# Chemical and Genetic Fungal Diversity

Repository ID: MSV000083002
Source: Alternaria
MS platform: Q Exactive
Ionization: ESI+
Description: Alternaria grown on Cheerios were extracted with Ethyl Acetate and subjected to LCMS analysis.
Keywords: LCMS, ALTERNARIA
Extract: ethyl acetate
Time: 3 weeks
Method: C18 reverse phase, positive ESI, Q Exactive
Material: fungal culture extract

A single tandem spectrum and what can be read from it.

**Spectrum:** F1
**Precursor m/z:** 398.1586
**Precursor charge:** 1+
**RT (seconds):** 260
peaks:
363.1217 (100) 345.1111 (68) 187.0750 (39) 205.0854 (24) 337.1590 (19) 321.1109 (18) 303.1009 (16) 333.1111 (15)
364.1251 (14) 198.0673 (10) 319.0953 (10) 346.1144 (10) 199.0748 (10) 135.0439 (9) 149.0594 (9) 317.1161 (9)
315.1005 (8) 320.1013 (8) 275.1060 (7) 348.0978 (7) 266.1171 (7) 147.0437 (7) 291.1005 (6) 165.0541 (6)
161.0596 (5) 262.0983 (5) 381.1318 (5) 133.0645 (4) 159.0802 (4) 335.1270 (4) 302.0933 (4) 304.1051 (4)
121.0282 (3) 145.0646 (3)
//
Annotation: Ion C22H24NO6+, likely [M+NH4]+ of C22H20O6; structure open. Confidence 0.92.
Fragment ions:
  133.0645 C9H9O+
  135.0439 C8H7O2+
  147.0437 C9H7O2+
  149.0594 C9H9O2+
  161.0596 C10H9O2+
  165.0541 C9H9O3+
  187.0750 C12H11O2+
  198.0673 C13H10O2+•
  199.0748 C13H11O2+
  205.0854 C12H13O3+
  266.1171 C17H16NO2+
  275.1060 C19H15O2+
  291.1005 C19H15O3+
  303.1009 C20H15O3+
  315.1005 C21H15O3+
  317.1161 C21H17O3+
  319.0953 C20H15O4+
  321.1109 C20H17O4+
  333.1111 C21H17O4+
  345.1111 C22H17O4+
  363.1217 C22H19O5+
  381.1318 C22H21O6+
